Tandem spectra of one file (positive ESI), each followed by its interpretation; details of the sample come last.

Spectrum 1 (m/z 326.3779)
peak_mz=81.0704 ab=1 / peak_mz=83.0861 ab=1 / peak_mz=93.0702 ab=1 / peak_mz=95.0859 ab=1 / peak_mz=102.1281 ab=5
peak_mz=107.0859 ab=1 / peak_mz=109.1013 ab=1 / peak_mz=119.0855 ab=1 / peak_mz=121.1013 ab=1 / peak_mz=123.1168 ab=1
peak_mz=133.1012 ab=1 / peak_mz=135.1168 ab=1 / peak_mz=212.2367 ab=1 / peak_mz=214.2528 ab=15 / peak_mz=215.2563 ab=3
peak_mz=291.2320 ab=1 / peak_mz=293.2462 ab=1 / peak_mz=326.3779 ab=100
The ion is C22H48N+. Estimated probability 0.95. Observed at 5.3 min.
Assigned peaks: m/z 102.1281 C6H16N+; m/z 212.2367 C14H30N+; m/z 214.2528 C14H32N+; m/z 326.3779 C22H48N+ precursor

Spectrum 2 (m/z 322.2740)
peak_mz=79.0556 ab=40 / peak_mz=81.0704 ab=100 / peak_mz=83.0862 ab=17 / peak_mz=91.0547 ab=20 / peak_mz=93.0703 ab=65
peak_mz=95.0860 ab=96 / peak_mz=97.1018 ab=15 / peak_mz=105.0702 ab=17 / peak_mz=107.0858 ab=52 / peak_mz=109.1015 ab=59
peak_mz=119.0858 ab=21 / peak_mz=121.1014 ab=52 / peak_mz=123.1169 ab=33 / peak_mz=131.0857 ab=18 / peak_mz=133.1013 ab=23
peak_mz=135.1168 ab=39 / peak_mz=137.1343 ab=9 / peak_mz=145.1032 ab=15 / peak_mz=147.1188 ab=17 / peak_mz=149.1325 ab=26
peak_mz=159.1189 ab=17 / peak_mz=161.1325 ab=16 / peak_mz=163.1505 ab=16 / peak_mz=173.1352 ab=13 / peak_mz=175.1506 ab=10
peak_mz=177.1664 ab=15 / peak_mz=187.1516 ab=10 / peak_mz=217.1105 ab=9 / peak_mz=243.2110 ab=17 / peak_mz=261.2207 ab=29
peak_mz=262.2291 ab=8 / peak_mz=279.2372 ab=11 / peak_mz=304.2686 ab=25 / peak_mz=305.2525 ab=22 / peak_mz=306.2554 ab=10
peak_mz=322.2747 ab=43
The ion is C20H36NO2+. Estimated probability 1.00. Observed at 5.3 min.
Assigned peaks: m/z 81.0704 C6H9+; m/z 83.0862 C6H11+; m/z 91.0547 C7H7+; m/z 93.0703 C7H9+; m/z 95.0860 C7H11+; m/z 97.1018 C7H13+; m/z 105.0702 C8H9+; m/z 107.0858 C8H11+; m/z 109.1015 C8H13+; m/z 119.0858 C9H11+; m/z 121.1014 C9H13+; m/z 123.1169 C9H15+; m/z 131.0857 C10H11+; m/z 133.1013 C10H13+; m/z 135.1168 C10H15+; m/z 149.1325 C11H17+; m/z 161.1325 C12H17+; m/z 243.2110 C18H27+ loss of C2H9NO2; m/z 261.2207 C18H29O+ loss of C2H7NO; m/z 322.2747 C20H36NO2+ precursor

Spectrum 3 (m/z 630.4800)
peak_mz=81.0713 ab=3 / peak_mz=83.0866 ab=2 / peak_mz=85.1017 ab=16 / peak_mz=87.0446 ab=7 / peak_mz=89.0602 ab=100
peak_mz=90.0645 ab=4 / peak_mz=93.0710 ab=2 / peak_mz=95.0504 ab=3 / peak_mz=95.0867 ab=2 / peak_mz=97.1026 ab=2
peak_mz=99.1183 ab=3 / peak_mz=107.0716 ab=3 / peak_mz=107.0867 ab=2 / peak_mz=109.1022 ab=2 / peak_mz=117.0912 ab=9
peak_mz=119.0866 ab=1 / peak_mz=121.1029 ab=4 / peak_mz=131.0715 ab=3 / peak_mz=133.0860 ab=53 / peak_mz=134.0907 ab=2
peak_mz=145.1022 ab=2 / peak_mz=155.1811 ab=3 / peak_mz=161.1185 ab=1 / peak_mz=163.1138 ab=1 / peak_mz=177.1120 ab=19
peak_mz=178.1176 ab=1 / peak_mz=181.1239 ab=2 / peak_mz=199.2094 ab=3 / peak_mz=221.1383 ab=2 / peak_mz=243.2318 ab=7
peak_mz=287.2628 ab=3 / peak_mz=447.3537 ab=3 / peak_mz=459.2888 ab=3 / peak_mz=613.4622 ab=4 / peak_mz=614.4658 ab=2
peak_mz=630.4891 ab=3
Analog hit: Polidocanol | CCCCCCCCCCCCOCCOCCOCCOCCOCCOCCOCCOCCOCCO | [M+NH4]+ | delta +30.0106 | +CH2O. Likely C31H64O11, observed as [M+NH4]+. Treat the relationship as a lead only. Observed at 5.4 min.
Assigned peaks: m/z 83.0866 C6H11+; m/z 85.1017 C6H13+; m/z 87.0446 C4H7O2+; m/z 89.0602 C4H9O2+; m/z 117.0912 C6H13O2+; m/z 131.0715 C6H11O3+; m/z 133.0860 C6H13O3+; m/z 161.1185 C8H17O3+; m/z 177.1120 C8H17O4+; m/z 221.1383 C10H21O5+; m/z 243.2318 C15H31O2+

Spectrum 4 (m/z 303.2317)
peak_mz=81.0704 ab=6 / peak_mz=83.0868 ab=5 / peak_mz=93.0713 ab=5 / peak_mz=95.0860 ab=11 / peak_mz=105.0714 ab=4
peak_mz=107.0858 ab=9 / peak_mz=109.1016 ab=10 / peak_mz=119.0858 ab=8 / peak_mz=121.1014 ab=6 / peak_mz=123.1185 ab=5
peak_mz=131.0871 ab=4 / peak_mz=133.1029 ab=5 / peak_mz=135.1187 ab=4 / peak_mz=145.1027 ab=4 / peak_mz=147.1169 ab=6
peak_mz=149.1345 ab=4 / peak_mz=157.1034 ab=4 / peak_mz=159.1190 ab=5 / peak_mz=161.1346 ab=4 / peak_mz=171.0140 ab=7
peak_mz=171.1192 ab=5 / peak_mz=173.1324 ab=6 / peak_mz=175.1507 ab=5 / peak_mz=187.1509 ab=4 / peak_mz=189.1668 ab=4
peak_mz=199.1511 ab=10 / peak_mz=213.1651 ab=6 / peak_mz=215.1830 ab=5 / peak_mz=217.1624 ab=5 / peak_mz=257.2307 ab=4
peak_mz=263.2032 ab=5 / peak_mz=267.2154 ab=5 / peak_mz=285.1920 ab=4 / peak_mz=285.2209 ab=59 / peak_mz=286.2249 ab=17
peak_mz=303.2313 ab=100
The ion is C20H31O2+. Estimated probability 1.00. Observed at 5.4 min.
Ranked candidates: Norethandrolone, CCC1(O)CCC2C3CCC4=CC(=O)CCC4C3CCC21C as [M+H]+: 0.07; Isonerylgeraniol-18-oic acid, CC(C)=CCCC(=CCCC(C)=CCCC(C)=CCO)C(=O)O as [M+H-H2O]+: 0.05; not listed: 0.88
Assigned peaks: m/z 81.0704 C6H9+; m/z 95.0860 C7H11+; m/z 107.0858 C8H11+; m/z 109.1016 C8H13+; m/z 119.0858 C9H11+; m/z 121.1014 C9H13+; m/z 147.1169 C11H15+; m/z 173.1324 C13H17+; m/z 213.1651 C16H21+ loss of C4H10O2; m/z 285.2209 C20H29O+ loss of H2O; m/z 303.2313 C20H31O2+ precursor

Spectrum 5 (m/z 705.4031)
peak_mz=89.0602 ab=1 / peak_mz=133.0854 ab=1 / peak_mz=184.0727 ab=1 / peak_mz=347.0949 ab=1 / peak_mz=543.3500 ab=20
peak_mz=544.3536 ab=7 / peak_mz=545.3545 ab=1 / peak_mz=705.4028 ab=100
C33H62NaO14+; most likely C33H62O14 as [M+Na]+. No structure assigned. Estimated probability 0.98. Observed at 5.4 min.
Assigned peaks: m/z 347.0949 C12H20NaO10+; m/z 543.3500 C27H52NaO9+; m/z 705.4028 C33H62NaO14+ precursor

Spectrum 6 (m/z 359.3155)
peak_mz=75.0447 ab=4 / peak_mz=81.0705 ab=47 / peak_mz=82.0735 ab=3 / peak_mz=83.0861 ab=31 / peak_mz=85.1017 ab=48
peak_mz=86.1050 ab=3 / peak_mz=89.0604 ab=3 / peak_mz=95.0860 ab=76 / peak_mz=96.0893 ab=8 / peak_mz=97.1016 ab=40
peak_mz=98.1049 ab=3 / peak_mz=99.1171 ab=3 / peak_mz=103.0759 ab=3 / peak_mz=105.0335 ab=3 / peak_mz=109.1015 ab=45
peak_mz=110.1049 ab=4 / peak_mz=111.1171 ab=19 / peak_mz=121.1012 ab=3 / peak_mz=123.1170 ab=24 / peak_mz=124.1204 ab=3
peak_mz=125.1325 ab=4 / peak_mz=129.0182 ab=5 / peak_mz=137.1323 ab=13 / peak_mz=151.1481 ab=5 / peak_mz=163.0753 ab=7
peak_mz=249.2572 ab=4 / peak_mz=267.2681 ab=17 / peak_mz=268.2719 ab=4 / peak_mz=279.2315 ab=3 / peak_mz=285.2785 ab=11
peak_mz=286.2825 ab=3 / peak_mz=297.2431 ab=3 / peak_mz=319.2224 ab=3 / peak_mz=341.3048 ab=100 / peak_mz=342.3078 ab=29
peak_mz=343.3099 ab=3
Tentative: MG 18:0 (C21H42O4, [M+H]+). Observed at 5.4 min.
Assigned peaks: m/z 75.0447 C3H7O2+; m/z 81.0705 C6H9+; m/z 83.0861 C6H11+; m/z 85.1017 C6H13+; m/z 95.0860 C7H11+; m/z 97.1016 C7H13+; m/z 99.1171 C7H15+; m/z 103.0759 C5H11O2+; m/z 109.1015 C8H13+; m/z 111.1171 C8H15+; m/z 121.1012 C9H13+; m/z 123.1170 C9H15+; m/z 125.1325 C9H17+; m/z 137.1323 C10H17+; m/z 151.1481 C11H19+; m/z 249.2572 C18H33+; m/z 267.2681 C18H35O+ loss of C3H8O3; m/z 285.2785 C18H37O2+ loss of C3H6O2; m/z 341.3048 C21H41O3+ loss of H2O

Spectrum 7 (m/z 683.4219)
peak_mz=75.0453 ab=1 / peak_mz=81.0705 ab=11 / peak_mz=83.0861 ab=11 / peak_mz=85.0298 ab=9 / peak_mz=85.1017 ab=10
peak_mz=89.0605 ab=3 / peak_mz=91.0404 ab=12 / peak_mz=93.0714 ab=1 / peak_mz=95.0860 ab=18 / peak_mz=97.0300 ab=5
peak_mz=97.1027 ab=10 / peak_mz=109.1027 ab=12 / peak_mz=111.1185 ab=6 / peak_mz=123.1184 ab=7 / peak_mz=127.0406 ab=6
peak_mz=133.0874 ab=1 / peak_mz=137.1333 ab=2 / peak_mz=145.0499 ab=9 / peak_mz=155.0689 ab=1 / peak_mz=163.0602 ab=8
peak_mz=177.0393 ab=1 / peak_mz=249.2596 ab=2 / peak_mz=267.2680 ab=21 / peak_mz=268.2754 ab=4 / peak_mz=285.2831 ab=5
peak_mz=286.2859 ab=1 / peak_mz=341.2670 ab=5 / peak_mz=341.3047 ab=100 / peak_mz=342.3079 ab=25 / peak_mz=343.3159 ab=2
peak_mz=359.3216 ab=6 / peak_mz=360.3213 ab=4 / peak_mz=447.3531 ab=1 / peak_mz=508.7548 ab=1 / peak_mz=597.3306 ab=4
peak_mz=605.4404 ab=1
C33H63O14+; most likely C33H62O14 as [M+H]+. No structure assigned. Class: Glycerolipids. Another ion of the same compound would help confirm this. Estimated probability 0.92. Observed at 5.4 min.
Assigned peaks: m/z 81.0705 C6H9+; m/z 83.0861 C6H11+; m/z 85.1017 C6H13+; m/z 95.0860 C7H11+; m/z 145.0499 C6H9O4+; m/z 163.0602 C6H11O5+; m/z 267.2680 C18H35O+; m/z 341.3047 C21H41O3+

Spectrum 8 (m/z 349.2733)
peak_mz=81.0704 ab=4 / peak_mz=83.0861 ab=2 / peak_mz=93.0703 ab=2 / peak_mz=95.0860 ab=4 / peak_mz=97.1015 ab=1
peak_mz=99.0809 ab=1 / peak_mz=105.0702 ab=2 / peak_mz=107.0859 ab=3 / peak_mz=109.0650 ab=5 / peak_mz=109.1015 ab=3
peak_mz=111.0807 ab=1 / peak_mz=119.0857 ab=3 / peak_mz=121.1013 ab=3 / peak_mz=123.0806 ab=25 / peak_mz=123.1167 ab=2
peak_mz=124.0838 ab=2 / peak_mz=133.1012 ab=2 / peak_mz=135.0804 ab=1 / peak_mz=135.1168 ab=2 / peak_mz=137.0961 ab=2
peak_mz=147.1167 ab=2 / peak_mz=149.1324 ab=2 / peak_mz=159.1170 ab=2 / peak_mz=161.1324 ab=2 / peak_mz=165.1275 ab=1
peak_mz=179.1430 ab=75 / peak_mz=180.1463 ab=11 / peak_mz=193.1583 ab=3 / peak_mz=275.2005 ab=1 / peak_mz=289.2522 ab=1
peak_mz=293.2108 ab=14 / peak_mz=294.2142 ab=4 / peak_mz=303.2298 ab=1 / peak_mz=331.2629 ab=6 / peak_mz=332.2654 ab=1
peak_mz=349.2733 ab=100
The ion is C22H37O3+. Estimated probability 1.00. Observed at 5.5 min.
Assigned peaks: m/z 81.0704 C6H9+; m/z 95.0860 C7H11+; m/z 107.0859 C8H11+; m/z 109.0650 C7H9O+; m/z 121.1013 C9H13+; m/z 123.0806 C8H11O+; m/z 179.1430 C12H19O+; m/z 293.2108 C18H29O3+ loss of C4H8; m/z 331.2629 C22H35O2+ loss of H2O; m/z 349.2733 C22H37O3+ precursor

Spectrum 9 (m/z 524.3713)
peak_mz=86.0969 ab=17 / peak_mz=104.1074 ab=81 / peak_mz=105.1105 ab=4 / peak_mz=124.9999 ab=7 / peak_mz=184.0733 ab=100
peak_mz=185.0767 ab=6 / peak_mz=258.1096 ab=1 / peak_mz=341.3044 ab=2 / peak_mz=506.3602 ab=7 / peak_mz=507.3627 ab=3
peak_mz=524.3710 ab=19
LPC 18:0, C26H54NO7P, [M+H]+; lysophosphatidylcholine by its class-specific fragments. Observed at 5.5 min.
Assigned peaks: m/z 86.0969 C5H12N+; m/z 104.1074 C5H14NO+; m/z 124.9999 C2H6O4P+; m/z 184.0733 C5H15NO4P+; m/z 506.3602 C26H53NO6P+ loss of H2O; m/z 524.3710 C26H55NO7P+ precursor

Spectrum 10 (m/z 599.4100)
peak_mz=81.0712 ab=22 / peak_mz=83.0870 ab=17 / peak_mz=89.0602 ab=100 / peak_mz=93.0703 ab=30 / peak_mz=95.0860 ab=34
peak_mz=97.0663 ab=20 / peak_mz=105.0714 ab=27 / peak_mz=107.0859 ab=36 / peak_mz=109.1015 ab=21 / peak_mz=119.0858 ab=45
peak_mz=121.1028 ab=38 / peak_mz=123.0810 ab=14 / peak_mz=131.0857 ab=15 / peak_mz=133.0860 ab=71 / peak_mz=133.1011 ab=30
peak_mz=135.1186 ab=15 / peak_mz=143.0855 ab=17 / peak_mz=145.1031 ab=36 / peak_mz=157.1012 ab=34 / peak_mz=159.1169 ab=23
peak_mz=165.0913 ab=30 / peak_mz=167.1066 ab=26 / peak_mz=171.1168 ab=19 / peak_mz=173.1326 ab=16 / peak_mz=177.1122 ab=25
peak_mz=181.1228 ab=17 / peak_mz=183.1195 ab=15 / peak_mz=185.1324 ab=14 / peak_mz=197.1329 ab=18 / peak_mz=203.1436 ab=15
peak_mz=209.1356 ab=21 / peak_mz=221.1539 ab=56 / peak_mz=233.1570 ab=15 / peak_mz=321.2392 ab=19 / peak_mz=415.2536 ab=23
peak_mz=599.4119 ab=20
The ion is C40H55O4+. Class: Prenol lipids. Estimated probability 0.90. Observed at 5.5 min.
Assigned peaks: m/z 93.0703 C7H9+; m/z 95.0860 C7H11+; m/z 107.0859 C8H11+; m/z 109.1015 C8H13+; m/z 119.0858 C9H11+; m/z 123.0810 C8H11O+; m/z 131.0857 C10H11+; m/z 133.1011 C10H13+; m/z 143.0855 C11H11+; m/z 157.1012 C12H13+; m/z 159.1169 C12H15+; m/z 165.0913 C10H13O2+; m/z 167.1066 C10H15O2+; m/z 171.1168 C13H15+; m/z 173.1326 C13H17+; m/z 181.1228 C11H17O2+; m/z 185.1324 C14H17+; m/z 197.1329 C15H17+; m/z 203.1436 C14H19O+; m/z 221.1539 C14H21O2+; m/z 599.4119 C40H55O4+ precursor

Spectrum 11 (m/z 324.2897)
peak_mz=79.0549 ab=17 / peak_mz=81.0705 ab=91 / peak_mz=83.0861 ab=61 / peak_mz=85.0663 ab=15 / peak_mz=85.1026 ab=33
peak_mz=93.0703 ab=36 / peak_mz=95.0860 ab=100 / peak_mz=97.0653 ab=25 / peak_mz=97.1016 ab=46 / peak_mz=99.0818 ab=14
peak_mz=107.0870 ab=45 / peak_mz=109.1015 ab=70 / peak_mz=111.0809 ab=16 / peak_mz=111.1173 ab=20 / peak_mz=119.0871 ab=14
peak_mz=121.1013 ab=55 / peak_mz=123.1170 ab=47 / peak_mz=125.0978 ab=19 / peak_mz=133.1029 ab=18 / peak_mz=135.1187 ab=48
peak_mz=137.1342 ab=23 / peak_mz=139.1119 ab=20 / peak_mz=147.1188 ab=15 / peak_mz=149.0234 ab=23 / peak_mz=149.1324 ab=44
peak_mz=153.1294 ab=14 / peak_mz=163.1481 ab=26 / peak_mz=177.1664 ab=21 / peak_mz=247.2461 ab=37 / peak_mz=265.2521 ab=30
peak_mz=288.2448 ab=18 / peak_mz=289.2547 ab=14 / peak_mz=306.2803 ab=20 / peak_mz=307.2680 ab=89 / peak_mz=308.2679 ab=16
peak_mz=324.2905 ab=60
The ion is C20H38NO2+. Estimated probability 0.99. Observed at 5.5 min.
Assigned peaks: m/z 79.0549 C6H7+; m/z 81.0705 C6H9+; m/z 83.0861 C6H11+; m/z 93.0703 C7H9+; m/z 95.0860 C7H11+; m/z 97.0653 C6H9O+; m/z 97.1016 C7H13+; m/z 109.1015 C8H13+; m/z 111.0809 C7H11O+; m/z 111.1173 C8H15+; m/z 121.1013 C9H13+; m/z 123.1170 C9H15+; m/z 139.1119 C9H15O+; m/z 149.1324 C11H17+; m/z 163.1481 C12H19+; m/z 265.2521 C18H33O+ loss of C2H5NO; m/z 288.2448 C20H32O+•; m/z 289.2547 C20H33O+ loss of H2O + NH3; m/z 306.2803 C20H36NO+ loss of H2O; m/z 324.2905 C20H38NO2+ precursor

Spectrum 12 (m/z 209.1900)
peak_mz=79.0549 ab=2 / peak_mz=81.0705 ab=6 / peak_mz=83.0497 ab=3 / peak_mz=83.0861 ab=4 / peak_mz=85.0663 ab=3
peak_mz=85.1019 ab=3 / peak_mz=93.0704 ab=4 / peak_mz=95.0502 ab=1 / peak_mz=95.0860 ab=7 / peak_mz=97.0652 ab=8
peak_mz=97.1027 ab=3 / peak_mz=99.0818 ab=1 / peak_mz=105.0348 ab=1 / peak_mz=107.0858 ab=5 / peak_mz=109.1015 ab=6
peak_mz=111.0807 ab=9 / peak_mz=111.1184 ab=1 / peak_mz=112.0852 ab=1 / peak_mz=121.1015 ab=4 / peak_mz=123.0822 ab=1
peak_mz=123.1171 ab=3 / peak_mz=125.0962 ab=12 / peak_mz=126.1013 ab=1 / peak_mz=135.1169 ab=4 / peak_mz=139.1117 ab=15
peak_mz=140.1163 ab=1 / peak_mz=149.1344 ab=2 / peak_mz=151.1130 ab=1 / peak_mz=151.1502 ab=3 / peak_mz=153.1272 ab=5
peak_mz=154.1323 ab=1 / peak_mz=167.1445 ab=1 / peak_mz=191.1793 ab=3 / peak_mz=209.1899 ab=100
The ion is C14H25O+. Estimated probability 1.00. Observed at 5.5 min.
Assigned peaks: m/z 79.0549 C6H7+; m/z 81.0705 C6H9+; m/z 83.0497 C5H7O+; m/z 83.0861 C6H11+; m/z 85.1019 C6H13+; m/z 93.0704 C7H9+; m/z 95.0860 C7H11+; m/z 97.0652 C6H9O+; m/z 107.0858 C8H11+; m/z 109.1015 C8H13+; m/z 111.0807 C7H11O+ loss of C7H14; m/z 121.1015 C9H13+ loss of C5H12O; m/z 123.1171 C9H15+ loss of C5H10O; m/z 125.0962 C8H13O+ loss of C6H12; m/z 135.1169 C10H15+ loss of C4H10O; m/z 139.1117 C9H15O+ loss of C5H10; m/z 151.1130 C10H15O+ loss of C4H10; m/z 153.1272 C10H17O+ loss of C4H8; m/z 191.1793 C14H23+ loss of H2O; m/z 209.1899 C14H25O+ precursor

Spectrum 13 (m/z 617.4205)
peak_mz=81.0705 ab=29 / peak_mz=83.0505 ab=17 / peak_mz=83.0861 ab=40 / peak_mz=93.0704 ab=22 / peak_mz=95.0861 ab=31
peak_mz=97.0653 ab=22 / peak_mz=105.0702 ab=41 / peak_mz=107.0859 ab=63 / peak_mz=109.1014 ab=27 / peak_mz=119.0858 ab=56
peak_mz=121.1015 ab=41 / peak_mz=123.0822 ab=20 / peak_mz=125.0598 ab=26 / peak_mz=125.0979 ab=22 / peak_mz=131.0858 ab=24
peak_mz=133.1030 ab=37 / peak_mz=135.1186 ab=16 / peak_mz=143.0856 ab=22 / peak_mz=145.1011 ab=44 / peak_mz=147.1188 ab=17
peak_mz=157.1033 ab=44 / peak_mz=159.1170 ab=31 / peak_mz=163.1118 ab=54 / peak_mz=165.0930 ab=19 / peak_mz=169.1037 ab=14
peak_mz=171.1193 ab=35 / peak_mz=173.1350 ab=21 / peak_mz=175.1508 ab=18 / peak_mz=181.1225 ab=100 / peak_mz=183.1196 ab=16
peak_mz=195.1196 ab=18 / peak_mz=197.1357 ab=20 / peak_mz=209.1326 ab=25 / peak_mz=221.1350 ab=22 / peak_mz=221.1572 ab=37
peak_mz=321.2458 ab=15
Ion formula probably C40H57O5+. Estimated probability 0.56. Observed at 5.5 min.
Assigned peaks: m/z 81.0705 C6H9+; m/z 83.0861 C6H11+; m/z 93.0704 C7H9+; m/z 95.0861 C7H11+; m/z 97.0653 C6H9O+; m/z 105.0702 C8H9+; m/z 107.0859 C8H11+; m/z 109.1014 C8H13+; m/z 119.0858 C9H11+; m/z 121.1015 C9H13+; m/z 125.0598 C7H9O2+; m/z 131.0858 C10H11+; m/z 143.0856 C11H11+; m/z 145.1011 C11H13+; m/z 159.1170 C12H15+; m/z 163.1118 C11H15O+; m/z 181.1225 C11H17O2+; m/z 209.1326 C16H17+

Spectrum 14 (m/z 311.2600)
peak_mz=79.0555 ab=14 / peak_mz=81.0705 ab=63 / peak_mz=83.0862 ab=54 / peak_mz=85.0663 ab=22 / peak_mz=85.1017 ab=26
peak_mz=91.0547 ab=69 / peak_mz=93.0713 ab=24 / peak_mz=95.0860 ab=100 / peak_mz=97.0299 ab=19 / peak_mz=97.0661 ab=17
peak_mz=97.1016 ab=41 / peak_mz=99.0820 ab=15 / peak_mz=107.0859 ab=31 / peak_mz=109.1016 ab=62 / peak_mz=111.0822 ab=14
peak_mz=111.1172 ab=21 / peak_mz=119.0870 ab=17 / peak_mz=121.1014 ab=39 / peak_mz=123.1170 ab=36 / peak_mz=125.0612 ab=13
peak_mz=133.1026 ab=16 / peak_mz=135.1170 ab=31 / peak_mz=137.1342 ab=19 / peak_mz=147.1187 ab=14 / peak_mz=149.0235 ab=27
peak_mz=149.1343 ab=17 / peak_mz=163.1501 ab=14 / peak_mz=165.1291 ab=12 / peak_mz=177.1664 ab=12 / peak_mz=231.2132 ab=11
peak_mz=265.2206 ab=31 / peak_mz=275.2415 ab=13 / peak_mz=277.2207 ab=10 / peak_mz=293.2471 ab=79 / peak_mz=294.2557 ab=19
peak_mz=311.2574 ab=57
The ion is C19H35O3+. Estimated probability 1.00. Observed at 5.5 min.
Assigned peaks: m/z 81.0705 C6H9+; m/z 83.0862 C6H11+; m/z 85.1017 C6H13+; m/z 91.0547 C7H7+; m/z 95.0860 C7H11+; m/z 97.1016 C7H13+; m/z 107.0859 C8H11+; m/z 109.1016 C8H13+; m/z 111.1172 C8H15+; m/z 121.1014 C9H13+; m/z 123.1170 C9H15+; m/z 135.1170 C10H15+; m/z 293.2471 C19H33O2+ loss of H2O; m/z 311.2574 C19H35O3+ precursor

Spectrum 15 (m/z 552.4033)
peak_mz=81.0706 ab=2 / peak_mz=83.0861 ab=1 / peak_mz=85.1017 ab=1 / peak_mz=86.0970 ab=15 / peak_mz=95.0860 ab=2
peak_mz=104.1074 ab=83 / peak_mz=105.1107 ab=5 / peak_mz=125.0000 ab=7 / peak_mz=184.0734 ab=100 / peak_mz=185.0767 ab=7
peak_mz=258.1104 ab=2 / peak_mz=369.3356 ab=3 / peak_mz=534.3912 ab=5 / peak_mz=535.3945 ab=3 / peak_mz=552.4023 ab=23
Level 3: LPC 20:0 | C28H58NO7P | [M+H]+. Observed at 5.5 min.
Assigned peaks: m/z 86.0970 C5H12N+; m/z 104.1074 C5H14NO+; m/z 125.0000 C2H6O4P+; m/z 184.0734 C5H15NO4P+; m/z 534.3912 C28H57NO6P+ loss of H2O; m/z 552.4023 C28H59NO7P+ precursor

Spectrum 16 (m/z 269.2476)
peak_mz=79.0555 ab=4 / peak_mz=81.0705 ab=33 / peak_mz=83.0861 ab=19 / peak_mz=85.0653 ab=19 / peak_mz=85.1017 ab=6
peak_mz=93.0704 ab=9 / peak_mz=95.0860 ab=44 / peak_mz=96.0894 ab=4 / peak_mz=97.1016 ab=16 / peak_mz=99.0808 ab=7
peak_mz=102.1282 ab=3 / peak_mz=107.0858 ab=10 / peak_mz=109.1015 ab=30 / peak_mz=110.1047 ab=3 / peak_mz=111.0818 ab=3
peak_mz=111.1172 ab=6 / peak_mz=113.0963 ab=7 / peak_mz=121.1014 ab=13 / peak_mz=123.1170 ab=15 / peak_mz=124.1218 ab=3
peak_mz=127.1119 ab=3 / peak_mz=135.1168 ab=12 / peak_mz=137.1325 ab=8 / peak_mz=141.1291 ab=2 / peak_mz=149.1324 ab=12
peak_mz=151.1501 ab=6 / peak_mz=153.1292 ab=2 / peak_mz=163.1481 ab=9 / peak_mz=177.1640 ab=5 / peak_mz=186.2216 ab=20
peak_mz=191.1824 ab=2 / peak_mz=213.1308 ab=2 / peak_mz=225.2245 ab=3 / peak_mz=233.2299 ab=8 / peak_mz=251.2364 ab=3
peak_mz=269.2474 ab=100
The ion is C17H33O2+. Estimated probability 1.00. Observed at 5.5 min.
Assigned peaks: m/z 81.0705 C6H9+; m/z 83.0861 C6H11+; m/z 85.0653 C5H9O+; m/z 85.1017 C6H13+; m/z 93.0704 C7H9+; m/z 95.0860 C7H11+; m/z 97.1016 C7H13+; m/z 99.0808 C6H11O+; m/z 107.0858 C8H11+; m/z 109.1015 C8H13+; m/z 111.1172 C8H15+; m/z 113.0963 C7H13O+; m/z 121.1014 C9H13+; m/z 123.1170 C9H15+; m/z 127.1119 C8H15O+; m/z 135.1168 C10H15+; m/z 137.1325 C10H17+; m/z 251.2364 C17H31O+ loss of H2O; m/z 269.2474 C17H33O2+ precursor

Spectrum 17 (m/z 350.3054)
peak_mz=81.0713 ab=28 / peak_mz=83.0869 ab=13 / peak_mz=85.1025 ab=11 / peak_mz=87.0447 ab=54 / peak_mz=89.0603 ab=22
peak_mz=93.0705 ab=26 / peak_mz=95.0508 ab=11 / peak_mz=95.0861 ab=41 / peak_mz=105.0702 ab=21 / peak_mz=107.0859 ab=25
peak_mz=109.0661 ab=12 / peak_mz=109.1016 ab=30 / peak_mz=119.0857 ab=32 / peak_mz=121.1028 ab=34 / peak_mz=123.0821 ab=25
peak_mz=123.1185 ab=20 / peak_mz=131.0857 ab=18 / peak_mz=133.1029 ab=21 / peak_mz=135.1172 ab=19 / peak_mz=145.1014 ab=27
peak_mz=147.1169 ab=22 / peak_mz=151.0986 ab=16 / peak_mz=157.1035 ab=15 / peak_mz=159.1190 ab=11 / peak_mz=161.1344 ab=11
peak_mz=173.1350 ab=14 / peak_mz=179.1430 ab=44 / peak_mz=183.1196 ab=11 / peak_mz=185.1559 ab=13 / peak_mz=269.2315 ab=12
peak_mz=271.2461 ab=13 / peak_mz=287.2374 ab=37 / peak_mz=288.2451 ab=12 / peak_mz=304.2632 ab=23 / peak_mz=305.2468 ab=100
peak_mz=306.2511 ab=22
The ion is C22H40NO2+. Estimated probability 0.99. Observed at 5.6 min.
Assigned peaks: m/z 87.0447 C4H7O2+; m/z 93.0705 C7H9+; m/z 95.0861 C7H11+; m/z 105.0702 C8H9+; m/z 107.0859 C8H11+; m/z 109.1016 C8H13+; m/z 119.0857 C9H11+; m/z 131.0857 C10H11+; m/z 135.1172 C10H15+; m/z 145.1014 C11H13+; m/z 147.1169 C11H15+; m/z 151.0986 C9H13NO+•; m/z 179.1430 C12H19O+; m/z 287.2374 C20H31O+ loss of C2H9NO; m/z 288.2451 C20H32O+•; m/z 304.2632 C20H34NO+ loss of C2H6O; m/z 305.2468 C20H33O2+ loss of C2H7N

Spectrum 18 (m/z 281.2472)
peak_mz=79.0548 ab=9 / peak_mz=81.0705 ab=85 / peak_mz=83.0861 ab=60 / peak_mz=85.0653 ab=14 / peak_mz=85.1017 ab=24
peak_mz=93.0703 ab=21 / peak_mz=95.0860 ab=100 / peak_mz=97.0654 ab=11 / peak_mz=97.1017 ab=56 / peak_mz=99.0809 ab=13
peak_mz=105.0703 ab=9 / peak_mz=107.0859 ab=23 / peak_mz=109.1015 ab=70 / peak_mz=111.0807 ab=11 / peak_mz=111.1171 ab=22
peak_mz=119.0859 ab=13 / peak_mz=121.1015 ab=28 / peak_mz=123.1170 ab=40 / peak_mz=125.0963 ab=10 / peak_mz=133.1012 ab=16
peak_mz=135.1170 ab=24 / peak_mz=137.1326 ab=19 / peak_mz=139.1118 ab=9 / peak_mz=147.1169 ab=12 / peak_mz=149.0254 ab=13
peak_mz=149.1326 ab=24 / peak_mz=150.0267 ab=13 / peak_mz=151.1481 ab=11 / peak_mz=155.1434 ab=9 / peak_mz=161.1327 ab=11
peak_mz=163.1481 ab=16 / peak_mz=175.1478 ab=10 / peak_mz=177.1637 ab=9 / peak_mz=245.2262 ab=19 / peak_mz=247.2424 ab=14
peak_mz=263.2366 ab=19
The ion is C18H33O2+. Class: Fatty Acyls. Estimated probability 1.00. Observed at 5.6 min.
Assigned peaks: m/z 79.0548 C6H7+; m/z 81.0705 C6H9+; m/z 83.0861 C6H11+; m/z 85.0653 C5H9O+; m/z 85.1017 C6H13+; m/z 93.0703 C7H9+; m/z 95.0860 C7H11+; m/z 97.0654 C6H9O+; m/z 97.1017 C7H13+; m/z 99.0809 C6H11O+; m/z 105.0703 C8H9+; m/z 107.0859 C8H11+; m/z 109.1015 C8H13+; m/z 111.0807 C7H11O+; m/z 111.1171 C8H15+; m/z 119.0859 C9H11+; m/z 121.1015 C9H13+; m/z 123.1170 C9H15+; m/z 125.0963 C8H13O+; m/z 133.1012 C10H13+; m/z 135.1170 C10H15+; m/z 137.1326 C10H17+; m/z 139.1118 C9H15O+; m/z 147.1169 C11H15+; m/z 149.1326 C11H17+; m/z 151.1481 C11H19+; m/z 155.1434 C10H19O+; m/z 163.1481 C12H19+; m/z 177.1637 C13H21+; m/z 245.2262 C18H29+ loss of 2 H2O; m/z 263.2366 C18H31O+ loss of H2O

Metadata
Organism or sample type: Zea mays
MS platform: Q-Exactive
Study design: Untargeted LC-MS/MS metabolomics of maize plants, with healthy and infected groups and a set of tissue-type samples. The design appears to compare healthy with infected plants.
Method: Q-Exactive LC-MS/MS
Health: healthy
Title: 3D-Maize I
Accession: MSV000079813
